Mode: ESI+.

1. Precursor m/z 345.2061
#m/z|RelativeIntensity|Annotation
79.0544|0.09|C6H7+
81.0701|0.25|C6H9+
91.0543|0.07|C7H7+
93.0699|0.07|C7H9+
95.0492|0.09|C6H7O+
95.0855|0.45|C7H11+
105.0699|0.17|C8H9+
107.0492|0.07|C7H7O+
107.0855|0.12|C8H11+
119.0856|0.17|C9H11+
123.0804|0.89|C8H11O+
143.0856|0.08|C11H11+
147.0805|0.20|C10H11O+
151.0754|1.00|C9H11O2+
157.1012|0.07|C12H13+
161.0961|0.11|C11H13O+
167.0855|0.06|C13H11+
179.1067|0.15|C11H15O2+
185.0961|0.19|C13H13O+
203.1066|0.11|C13H15O2+
217.1228|0.06|C14H17O2+
295.1693|0.11|C20H23O2+ (CH6O2 lost)
Result: The ion is C21H29O4+. RT = 597 s

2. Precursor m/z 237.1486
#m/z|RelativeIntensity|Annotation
79.0545|0.13|C6H7+
83.0493|0.08|C5H7O+
85.0286|0.13|C4H5O2+
87.0442|0.17|C4H7O2+
99.0441|0.21|C5H7O2+
107.0856|0.66|C8H11+
111.0442|0.35|C6H7O2+
115.0391|0.83|C5H7O3+
117.0700|0.08|C9H9+
125.0599|0.09|C7H9O2+
145.1013|0.21|C11H13+ (C3H8O3 lost)
149.0962|0.10|C10H13O+ (C4H8O2 lost)
153.0549|0.22|C8H9O3+ (C6H12 lost)
159.1171|0.08|C12H15+ (C2H6O3 lost)
163.0755|0.30|C10H11O2+ (C4H10O lost)
163.1119|0.12|C11H15O+ (C3H6O2 lost)
177.1274|0.10|C12H17O+ (C2H4O2 lost)
181.0500|0.09|
181.1224|0.12|C11H17O2+ (C3H4O lost)
191.1067|0.21|C12H15O2+ (C2H6O lost)
205.1225|0.61|C13H17O2+ (CH4O lost)
209.1174|1.00|C12H17O3+ (C2H4 lost)
Result: The ion is C14H21O3+. RT = 599 s

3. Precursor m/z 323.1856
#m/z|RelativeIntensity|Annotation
81.0701|0.09|C6H9+
95.0856|0.18|C7H11+
107.0857|0.04|C8H11+
119.0856|0.05|C9H11+
121.1013|0.04|C9H13+
123.0806|0.08|C8H11O+
133.1012|0.04|C10H13+
141.0910|0.06|C8H13O2+
149.0963|0.05|C10H13O+
159.1023|0.06|C8H15O3+
161.0962|0.05|C11H13O+
207.1015|0.06|C12H15O3+
217.1588|0.04|C15H21O+
231.1382|0.08|C15H19O2+ (C3H8O3 lost)
239.1277|0.09|C13H19O4+ (C5H8O lost)
245.1539|0.11|C16H21O2+ (C2H6O3 lost)
249.1125|0.08|C14H17O4+ (C4H10O lost)
249.1492|0.05|C15H21O3+ (C3H6O2 lost)
291.1596|0.39|C17H23O4+ (CH4O lost)
291.1952|0.08|
305.1752|0.33|C18H25O4+ (H2O lost)
323.1858|1.00|precursor
Result: C18H27O5+; most likely C18H26O5 as [M+H]+. No structure assigned. RT = 601 s

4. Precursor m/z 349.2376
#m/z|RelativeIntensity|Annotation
79.0545|0.17|C6H7+
81.0701|0.28|C6H9+
87.0806|1.00|C5H11O+
91.0543|0.31|C7H7+
93.0700|0.21|C7H9+
97.0649|0.17|C6H9O+
105.0700|0.21|C8H9+
107.0857|0.17|C8H11+
109.0649|0.17|C7H9O+
117.0700|0.47|C9H9+
119.0857|0.24|C9H11+
129.0700|0.18|C10H9+
131.0856|0.27|C10H11+
133.1013|0.20|C10H13+
135.0806|0.17|C9H11O+
145.0650|0.27|C10H9O+
145.1013|0.21|C11H13+
157.1013|0.24|C12H13+
159.1171|0.21|C12H15+
169.1014|0.23|C13H13+
183.1170|0.26|C14H15+
201.1276|0.19|C14H17O+
Result: C21H33O4+; most likely C21H32O4 as [M+H]+. No structure assigned. RT = 601 s

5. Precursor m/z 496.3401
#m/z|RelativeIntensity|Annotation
86.0966|0.16|C5H12N+
93.0700|0.02|
95.0857|0.02|
104.1071|0.82|C5H14NO+
105.0700|0.02|
124.9999|0.06|C2H6O4P+
133.1013|0.09|C10H13+
184.0735|1.00|C5H15NO4P+
313.2745|0.03|
478.3301|0.09|C24H49NO6P+ (H2O lost)
496.3403|0.22|precursor
Result: lysophosphatidylcholine; LPC 16:0; C24H50NO7P; [M+H]+. Branching and the place of the chain on the backbone are not determined. RT = 603 s

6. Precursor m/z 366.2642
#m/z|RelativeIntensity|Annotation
79.0544|0.22|C6H7+
81.0701|0.25|
91.0543|0.26|C7H7+
93.0700|0.31|C7H9+
101.0598|0.38|
105.0700|0.26|C8H9+
107.0492|0.32|C7H7O+
107.0856|0.24|C8H11+
117.0699|0.24|C9H9+
119.0856|0.26|C9H11+
121.1012|0.21|C9H13+
129.0698|0.22|C10H9+
131.0856|0.31|C10H11+
143.0856|0.21|C11H11+
145.1012|0.32|C11H13+
149.0962|1.00|C10H13O+
157.1013|0.19|C12H13+
159.1169|0.20|C12H15+
169.1012|0.23|C13H13+
171.1169|0.19|C13H15+
183.1169|0.21|C14H15+
331.2268|0.20|C21H31O3+ (H2O + NH3 lost)
Result: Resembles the [M+NH4]+ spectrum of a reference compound (CC1CCC2(C)C(CC(O)C(O)C23CO3)C1(C)CCc1ccoc1, m/z 352.2482); the precursor differs by +CH2. Formula C21H32O4, [M+NH4]+. The formula is firmer than the structure. RT = 606 s

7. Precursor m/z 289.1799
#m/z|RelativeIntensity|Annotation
81.0701|0.19|C6H9+
95.0856|0.31|C7H11+
105.0700|0.24|C8H9+
107.0856|0.35|C8H11+
119.0856|0.28|C9H11+
131.0858|0.20|C10H11+
133.1014|0.30|C10H13+
135.0804|0.24|C9H11O+
145.1013|0.28|C11H13+
159.1169|0.28|C12H15+
173.0962|0.25|C12H13O+
173.1327|0.25|C13H17+
187.1121|0.20|C13H15O+
187.1483|0.30|C14H19+
211.1483|0.22|C16H19+ (C2H6O3 lost)
213.1279|0.23|C15H17O+ (C3H8O2 lost)
215.1436|0.27|C15H19O+ (C3H6O2 lost)
229.1589|1.00|C16H21O+ (C2H4O2 lost)
257.1537|0.47|C17H21O2+ (CH4O lost)
261.1853|0.22|C17H25O2+ (CO lost)
271.1696|0.26|C18H23O2+ (H2O lost)
289.1799|0.96|precursor
Result: The ion is C18H25O3+. RT = 613 s

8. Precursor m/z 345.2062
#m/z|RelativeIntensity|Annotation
79.0545|0.39|C6H7+
81.0701|0.29|C6H9+
91.0543|0.29|C7H7+
93.0700|0.29|C7H9+
95.0856|0.29|C7H11+
99.0441|0.24|C5H7O2+
101.0598|1.00|C5H9O2+
105.0700|0.29|C8H9+
107.0492|0.37|C7H7O+
109.0649|0.58|C7H9O+
117.0700|0.27|C9H9+
119.0856|0.27|C9H11+
129.0547|0.55|C6H9O3+
129.0696|0.28|C10H9+
131.0856|0.27|C10H11+
133.1013|0.24|C10H13+
143.0856|0.24|C11H11+
147.0805|0.25|C10H11O+
163.0755|0.32|C10H11O2+
171.1169|0.23|C13H15+
313.1801|0.54|C20H25O3+ (CH4O lost)
345.2056|0.52|precursor
Result: The ion is C21H29O4+. RT = 614 s

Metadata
Source given for the study: Ocean Environmental Samples
Instrument: Q Exactive
Run details: method: Q Exactive
Title: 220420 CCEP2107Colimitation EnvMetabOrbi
